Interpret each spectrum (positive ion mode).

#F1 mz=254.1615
254.1615; 100.0 (precursor)
237.1349; 6.1 (C11H17N4O2+)
212.9468; 3.1
195.1132; 57.6 (C10H15N2O2+)
194.1292; 49.2 (C10H16N3O+)
190.0863; 2.9
167.1182; 12.5 (C9H15N2O+)
166.1341; 5.2 (C9H16N3+)
163.0757; 6.7
125.0712; 3.4 (C6H9N2O+)
ID: Ion formula C11H20N5O2+; adduct and structure open. Likely class: Carboxylic acids and derivatives. (p = 0.98). Retention time: 0.7 min.

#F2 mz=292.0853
292.0854; 67.2 (precursor)
246.0799; 99.9 (C10H16NO4S+)
218.0845; 38.8 (C9H16NO3S+)
200.0739; 58.2 (C9H14NO2S+)
182.0636; 35.1 (C9H12NOS+)
150.0586; 100.0 (C5H12NO2S+)
133.0321; 87.5 (C5H9O2S+)
130.0503; 48.5 (C5H8NO3+)
104.0534; 89.5 (C4H10NS+)
97.0291; 66.7 (C5H5O2+)
ID: Ion C11H18NO6S+, likely [M+H]+ of C11H17NO6S; structure open. (p = 0.86). Retention time: 2.5 min.
Candidates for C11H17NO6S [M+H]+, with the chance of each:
  CSCCC(NC(=O)C(=O)CCCC(=O)O)C(=O)O (in silico): 0.10
  CSCCC(NC(=O)CCCC(=O)C(=O)O)C(=O)O (in silico): 0.08
  not listed: 0.82

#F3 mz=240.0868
240.0865; 21.4 (precursor)
222.0764; 16.8 (C11H12NO4+)
204.0659; 51.4 (C11H10NO3+)
194.0812; 13.3 (C10H12NO3+)
180.0658; 100.0 (C9H10NO3+)
176.0708; 8.1 (C10H10NO2+)
162.0551; 9.0 (C9H8NO2+)
160.0752; 5.0 (C10H10NO+)
138.0555; 7.4 (C7H8NO2+)
118.0656; 41.7 (C8H8N+)
ID: Ion C11H14NO5+, likely [M+H]+ of C11H13NO5; structure open. (p = 0.96). Retention time: 2.8 min.

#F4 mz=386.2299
386.2291; 100.0 (precursor)
342.2401; 2.5 (C17H32N3O4+)
340.2233; 22.9 (C17H30N3O4+)
309.3212; 1.7
309.2899; 1.7
156.0770; 11.9 (C6H10N3O2+)
112.0874; 3.5 (C5H10N3+)
110.0718; 28.8 (C5H8N3+)
95.0612; 4.7 (C5H7N2+)
83.0611; 3.8 (C4H7N2+)
ID: Level 3: related to the [M+H]+ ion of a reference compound, CCCCCC(C)NC(Cc1cnc[nH]1)C(=O)O, with +C5H8O4 (+132.0423 Da). (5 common, 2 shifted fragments) So [M+H]+ of C18H31N3O6. Retention time: 3.1 min.

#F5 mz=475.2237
247.0759; 2.7
229.1550; 100.0 (C11H21N2O3+)
219.0795; 12.1
183.1495; 9.4 (C10H19N2O+)
171.0767; 14.6 (C7H11N2O3+)
116.0714; 2.2
ID: Ion formula C20H35N4O7S+; adduct and structure open. (p = 1.00). Retention time: 4.3 min.

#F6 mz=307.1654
307.1620; 2.2
289.1535; 4.2
182.0813; 20.9 (C9H12NO3+)
170.0811; 3.9
164.0708; 100.0 (C9H10NO2+)
152.0708; 14.9 (C8H10NO2+)
138.0916; 31.2 (C8H12NO+)
136.0759; 14.0 (C8H10NO+)
126.0919; 3.3
124.0761; 6.4 (C7H10NO+)
ID: Ion formula C16H23N2O4+; adduct and structure open. (p = 0.99). Retention time: 4.6 min.

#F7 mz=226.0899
226.0895; 18.4 (precursor)
162.0073; 4.9
152.0708; 100.0 (C8H10NO2+)
134.0964; 2.9
133.0320; 44.6 (C5H9O2S+)
124.0760; 4.5 (C7H10NO+)
108.0812; 7.6 (C7H10N+)
107.0732; 4.3
87.0270; 6.4 (C4H7S+)
84.9602; 4.3
ID: Ion C11H16NO2S+; neutral C11H15NO2S, RDBE 5; structure open. Retention time: 4.7 min.

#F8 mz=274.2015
274.2015; 100.0 (precursor)
232.9279; 2.8
214.1804; 79.8 (C12H24NO2+)
162.0762; 9.8 (C6H12NO4+)
116.0710; 51.4 (C5H10NO2+)
102.0555; 26.5 (C4H8NO2+)
84.0451; 5.7 (C4H6NO+)
ID: Ion formula C14H28NO4+; adduct and structure open. (p = 1.00). Retention time: 4.8 min.

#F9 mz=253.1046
253.1051; 100.0 (precursor)
215.7905; 2.6
193.0839; 61.3 (C9H14NaO3+)
119.0268; 3.1
111.0809; 10.7 (C7H11O+)
93.0701; 3.6 (C7H9+)
ID: Ion C11H18NaO5+, likely [M+Na]+ of C11H18O5; structure open. (p = 0.99). Retention time: 4.9 min.

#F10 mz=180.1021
180.1021; 100.0 (precursor)
162.0916; 5.1 (C10H12NO+)
138.0915; 11.8 (C8H12NO+)
136.1121; 3.5 (C9H14N+)
134.0965; 2.0 (C9H12N+)
121.0890; 6.3 (C8H11N+•)
120.0812; 11.4 (C8H10N+)
116.0024; 3.7
110.0968; 1.8 (C7H12N+)
97.9919; 8.3
ID: Ion formula C10H14NO2+; adduct and structure open. (p = 0.99). Retention time: 5.0 min.

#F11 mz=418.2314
418.2315; 100.0 (precursor)
390.2368; 2.0 (C19H33N3NaO4+)
321.1784; 39.5 (C15H26N2NaO4+)
309.3000; 1.6
275.1135; 1.8
275.0856; 1.5
235.1058; 4.5 (C10H16N2NaO3+)
224.1259; 10.1 (C10H19NNaO3+)
138.0527; 12.9 (C5H9NNaO2+)
116.0713; 2.4 (C5H10NO2+)
ID: Ion C20H33N3NaO5+, likely [M+Na]+ of C20H33N3O5; structure open. (p = 0.96). Retention time: 5.0 min.
Candidates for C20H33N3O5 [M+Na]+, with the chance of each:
  CCCC(=O)NC(C(=O)N1CCCC1C(=O)N1CCCC1C(=O)O)C(C)CC (in silico): 0.14
  CCC(C)C(=O)NC(C(=O)N1CCCC1C(=O)N1CCCC1C(=O)O)C(C)C (in silico): 0.04
  CCC(C)C(NC(=O)C(C)C)C(=O)N1CCCC1C(=O)N1CCCC1C(=O)O (in silico): 0.03
  not listed: 0.79

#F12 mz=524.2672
524.2606; 16.7
506.2554; 35.5 (C25H41NNaO6S+)
488.2449; 10.1
470.2351; 4.5
399.2502; 8.5 (C23H36NaO4+)
381.2421; 5.6
148.0041; 100.0
ID: Ion C25H43NNaO7S+, likely [M+Na]+ of C25H43NO7S; structure open. (p = 0.96). Retention time: 5.0 min.
Candidates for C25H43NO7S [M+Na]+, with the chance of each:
  CC(CC(=O)NCCS(=O)(=O)O)C1CCC2C3C(O)C(O)C4CC(O)CCC4(C)C3CCC12C (in silico): 0.10
  CC12CCC(O)CC1CC(O)C1C2CC(O)C2(C)C(CCCC(=O)NCCS(=O)(=O)O)CCC12: 0.03
  not listed: 0.87

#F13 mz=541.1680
541.1685; 100.0 (precursor)
511.1603; 2.0 (C25H28NaO10+)
510.1477; 2.5
356.1649; 1.3
331.0792; 12.9 (C15H16NaO7+)
309.3194; 1.8
309.2881; 1.9
233.0797; 3.6 (C11H14NaO4+)
232.0710; 17.4 (C11H13NaO4+•)
200.9528; 8.9 (C2HO11+)
ID: Ion formula C26H30NaO11+; adduct and structure open. (p = 0.95). Retention time: 5.1 min.
Candidates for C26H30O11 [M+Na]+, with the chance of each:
  COc1cc(C=CCO)cc(OC)c1OC1OC(COC(=O)C=Cc2ccc(O)cc2)C(O)C(O)C1O: 0.13
  not listed: 0.87

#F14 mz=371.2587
371.2595; 81.7 (precursor)
353.2480; 100.0 (C24H33O2+)
335.2370; 30.5 (C24H31O+)
270.1987; 31.8
253.1954; 26.2 (C19H25+)
252.1873; 23.9 (C19H24+•)
211.1484; 32.4 (C16H19+)
197.1326; 12.7 (C15H17+)
157.1015; 12.6 (C12H13+)
101.0603; 12.4
ID: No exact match. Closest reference: 3a,4b,7a-trihydroxy-5b-cholanoic acid, CC(CCC(=O)O)C1CCC2C3C(O)CC4C(O)C(O)CCC4(C)C3CCC12C ([M+H-2H2O]+ 373.2737), shifted by -2.0157 (-H2). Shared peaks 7, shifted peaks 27. Ion formula C24H35O3+. The formula is firmer than the structure. Retention time: 5.4 min.

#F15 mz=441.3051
369.2422; 4.4
230.1145; 5.3 (C9H16N3O4+)
215.1392; 100.0 (C10H19N2O3+)
211.1446; 2.8
199.1808; 10.5 (C11H23N2O+)
183.1492; 3.3
169.1335; 3.5
155.1067; 3.4
93.0705; 3.1
86.0972; 17.5 (C5H12N+)
ID: Ion C22H41N4O5+, likely [M+H]+ of C22H40N4O5; structure open. Likely class: Polypeptides. (p = 0.97). Retention time: 5.6 min.
Candidates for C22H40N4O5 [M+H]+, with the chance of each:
  CC(C)CC(N)C(=O)NC(CC(C)C)C(=O)N1CCCC1C(=O)NC(C(=O)O)C(C)C (in silico): 0.05
  CCC(C)C(NC(=O)C(N)CC(C)C)C(=O)N1CCCC1C(=O)NC(C(=O)O)C(C)C (in silico): 0.03
  CCC(C)C(N)C(=O)NC(CC(C)C)C(=O)N1CCCC1C(=O)NC(C(=O)O)C(C)C (in silico): 0.03
  not listed: 0.89

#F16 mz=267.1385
267.1385; 28.2 (precursor)
173.0960; 5.7 (C12H13O+)
159.0808; 17.2 (C11H11O+)
147.0808; 21.9 (C10H11O+)
145.0651; 2.1
135.0810; 4.7 (C9H11O+)
133.0650; 32.7 (C9H9O+)
121.0652; 9.6 (C8H9O+)
107.0497; 100.0 (C7H7O+)
105.0341; 9.0 (C7H5O+)
ID: Ion formula C18H19O2+; adduct and structure open. (p = 1.00). Retention time: 5.6 min.

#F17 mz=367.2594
367.2594; 100.0 (precursor)
349.2492; 18.4 (C20H33N2O3+)
349.2112; 0.7
331.2382; 2.6 (C20H31N2O2+)
331.1935; 0.6
309.3438; 0.6
303.2431; 0.8 (C19H31N2O+)
285.1849; 0.9 (C19H25O2+)
270.1104; 12.0
254.0828; 0.9
ID: Ion C20H35N2O4+, likely [M+H]+ of C20H34N2O4; structure open. (p = 0.95). Retention time: 5.7 min.
Candidates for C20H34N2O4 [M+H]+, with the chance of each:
  CCCCCCC1CCC2(NC(=O)NC2=O)C1CCCCCCC(=O)O: 0.46
  not listed: 0.54

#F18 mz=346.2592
346.2591; 100.0 (precursor)
293.2114; 10.4 (C18H29O3+)
232.1546; 28.5 (C11H22NO4+)
211.1331; 15.8
196.1335; 14.3
173.1175; 50.2 (C9H17O3+)
160.1333; 40.6 (C8H18NO2+)
155.1069; 20.6 (C9H15O2+)
142.1229; 14.9 (C8H16NO+)
139.1120; 15.4 (C9H15O+)
ID: Ion C18H36NO5+, likely [M+H]+ of C18H35NO5; structure open. (p = 0.88). Retention time: 5.8 min.

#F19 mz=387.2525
387.2552; 73.3 (precursor)
369.2434; 100.0 (C24H33O3+)
351.2322; 93.6 (C24H31O2+)
341.2498; 15.9 (C23H33O2+)
333.2227; 29.0 (C24H29O+)
209.1331; 17.2 (C16H17+)
145.1024; 18.8 (C11H13+)
121.1020; 15.6 (C9H13+)
119.0864; 20.1 (C9H11+)
95.0865; 17.9 (C7H11+)
ID: Ion formula C24H35O4+; adduct and structure open. Likely class: Steroids and steroid derivatives. (p = 0.99). Retention time: 5.8 min.

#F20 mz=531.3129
496.2746; 74.7 (C26H42NO6S+)
478.2627; 66.1 (C26H40NO5S+)
460.2516; 45.0 (C26H38NO4S+)
353.2483; 29.1
335.2373; 100.0
317.2274; 40.3
253.1589; 13.5
235.1480; 14.6
227.1432; 18.9 (C16H19O+)
126.0223; 26.1 (C2H8NO3S+)
ID: Ion C26H47N2O7S+, likely [M+NH4]+ of C26H43NO7S; structure open. (p = 0.92). Retention time: 5.8 min.
Candidates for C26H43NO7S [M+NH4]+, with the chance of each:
  CC(CCC(=O)NCCS(=O)(=O)O)C1CCC2C3C(=O)C(O)C4CC(O)CCC4(C)C3CCC12C (in silico): 0.14
  7-oxo-taurodeoxycholate, CC(CCC(=O)NCCS(=O)(=O)O)C1CCC2C3C(=O)CC4CC(O)CCC4(C)C3CC(O)C12C: 0.14
  not listed: 0.72

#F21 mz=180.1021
180.1021; 100.0 (precursor)
162.0917; 6.6 (C10H12NO+)
138.0915; 1.2 (C8H12NO+)
134.0127; 0.5
121.0890; 7.3 (C8H11N+•)
120.0812; 13.5 (C8H10N+)
120.0446; 0.8 (C7H6NO+)
116.0025; 4.9
107.0735; 0.7
97.9919; 11.0
ID: Ion formula C10H14NO2+; adduct and structure open. (p = 0.99). Retention time: 5.9 min.

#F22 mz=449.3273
413.3056; 40.0 (C27H41O3+)
395.2950; 100.0 (C27H39O2+)
289.2164; 15.8 (C19H29O2+)
271.2057; 73.2 (C19H27O+)
255.2110; 37.2 (C19H27+)
253.1953; 61.0
239.1799; 16.0 (C18H23+)
231.1745; 16.5
211.1487; 14.9 (C16H19+)
159.1171; 17.8 (C12H15+)
ID: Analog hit: 2b-Hydroxycholate | CC(CCC(=O)O)C1CCC2C3C(O)CC4CC(O)C(O)CC4(C)C3CC(O)C12C | [M+H-H2O]+ | delta +42.0470 | +C3H6. 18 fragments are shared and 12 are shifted. Ion formula C27H45O5+. Treat the relationship as a lead only. Retention time: 6.0 min.

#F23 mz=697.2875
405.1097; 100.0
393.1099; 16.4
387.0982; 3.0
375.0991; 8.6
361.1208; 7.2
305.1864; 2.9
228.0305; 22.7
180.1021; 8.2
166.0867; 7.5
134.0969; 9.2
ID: Unassigned. Retention time: 6.1 min.

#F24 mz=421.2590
421.2610; 39.7 (precursor)
403.2485; 100.0 (C24H35O5+)
385.2383; 67.4 (C24H33O4+)
367.2272; 99.5 (C24H31O3+)
349.2166; 79.2 (C24H29O2+)
339.2316; 25.4 (C23H31O2+)
331.2058; 20.9 (C24H27O+)
321.2219; 32.1 (C23H29O+)
303.2114; 35.9 (C23H27+)
241.1228; 37.8
ID: Ion formula C24H37O6+; adduct and structure open. (p = 1.00). Retention time: 6.2 min.

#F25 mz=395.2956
395.2958; 100.0 (precursor)
377.2851; 17.1 (C27H37O+)
313.2164; 22.2 (C21H29O2+)
253.1949; 24.3 (C19H25+)
211.1484; 83.9 (C16H19+)
209.1332; 32.0 (C16H17+)
169.1017; 16.5 (C13H13+)
155.0854; 15.1 (C12H11+)
143.0859; 13.6 (C11H11+)
129.0703; 34.1 (C10H9+)
ID: Ion formula C27H39O2+; adduct and structure open. (p = 0.99). Retention time: 6.3 min.

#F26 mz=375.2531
375.2542; 14.7 (precursor)
357.2422; 51.8 (C23H33O3+)
339.2323; 100.0 (C23H31O2+)
321.2215; 67.9 (C23H29O+)
303.2118; 10.7 (C23H27+)
257.1541; 20.1 (C17H21O2+)
239.1432; 10.2
229.1234; 13.7 (C15H17O2+)
213.1282; 17.6 (C15H17O+)
159.1173; 10.3 (C12H15+)
ID: Level 3: related to the [M+H-H2O]+ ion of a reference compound, CC(C=CC(=O)O)C1CCC2C3C(O)C(O)C4CC(O)CCC4(C)C3CCC12C, with -CH2 (-14.0157 Da). 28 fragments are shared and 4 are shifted. That gives C23H35O4+. The scaffold is a hypothesis. Retention time: 6.4 min.

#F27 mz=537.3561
501.3328; 32.6 (C29H45N2O5+)
483.3231; 100.0 (C29H43N2O4+)
469.2540; 66.8
337.2528; 89.4
319.2429; 40.2
209.1334; 18.3 (C16H17+)
147.0766; 81.8 (C5H11N2O3+ (*NC(CCC(N)=O)C(=O)O))
130.0503; 58.9 (C5H8NO3+ (*C(CCC(N)=O)C(=O)O))
129.0662; 49.5 (C5H9N2O2+)
84.0450; 18.1 (C4H6NO+)
ID: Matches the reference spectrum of Gln-CA. Formula C29H48N2O7, ion [M+H]+, structure CC(CCC(=O)NC(CCC(N)=O)C(=O)O)C1CCC2C3C(O)CC4CC(O)CCC4(C)C3CC(O)C12C. Stereochemistry is not determined. Retention time: 6.5 min.

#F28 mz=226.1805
226.1804; 100.0 (precursor)
180.1749; 78.7 (C12H22N+)
163.1485; 28.3 (C12H19+)
162.0077; 19.5
121.1017; 16.8 (C9H13+)
107.0861; 16.2 (C8H11+)
95.0862; 22.7 (C7H11+)
84.9605; 16.9
83.0863; 25.6 (C6H11+)
81.0707; 21.9 (C6H9+)
ID: Ion formula C13H24NO2+; adduct and structure open. (p = 1.00). Retention time: 6.6 min.
Candidates, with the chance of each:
  13-amino-13-oxotridecanoic acid, NC(=O)CCCCCCCCCCCC(=O)O as [M+H-H2O]+ (in silico): 0.09
  azacyclotetradecane-2,14-dione, O=C1CCCCCCCCCCCC(=O)N1 as [M+H]+: 0.03
  12-(methylamino)-12-oxododecanoic acid, CNC(=O)CCCCCCCCCCC(=O)O as [M+H-H2O]+: 0.03
  not listed: 0.85

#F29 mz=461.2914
443.2810; 53.2 (C27H39O5+)
425.2696; 41.1 (C27H37O4+)
407.2585; 53.2 (C27H35O3+)
271.2058; 12.9 (C19H27O+)
254.2043; 13.7 (C19H26+•)
253.1954; 100.0 (C19H25+)
159.1171; 33.3 (C12H15+)
155.0704; 27.0 (C8H11O3+)
153.0551; 10.8 (C8H9O3+)
145.1017; 11.0 (C11H13+)
ID: Ion formula C27H41O6+; adduct and structure open. (p = 0.99). Retention time: 6.7 min.

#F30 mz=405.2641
405.2660; 27.4 (precursor)
387.2534; 53.9 (C24H35O4+)
369.2430; 47.2 (C24H33O3+)
351.2321; 100.0 (C24H31O2+)
341.2483; 14.9 (C23H33O2+)
323.2373; 39.7 (C23H31O+)
305.2265; 41.3 (C23H29+)
243.1381; 11.4 (C16H19O2+)
203.1072; 31.4
197.1329; 12.5 (C15H17+)
ID: Putatively 3a-7,12-diketo-cholanic-acid (C24H36O5, [M+H]+): CC(CCC(=O)O)C1CCC2C3C(=O)CC4CC(O)CCC4(C)C3CC(=O)C12C A positional isomer or stereoisomer could give the same spectrum. Retention time: 6.8 min.

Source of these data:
Species: Mus musculus
Acquired on: Q Exactive
Study design: Mice were fed a normal, iron-enriched (0.6% Fe) or iron-depleted diet for about three months. Fecal metabolites were tracked over time to see how dietary iron changes the gut metabolome.
Sample metadata: method: C18 reverse phase, positive ESI, Q Exactive; material: feces; extract: methanol-water (4:1); treatment: iron-enriched diet (0.6% Fe); health: healthy; time: day 96
Study: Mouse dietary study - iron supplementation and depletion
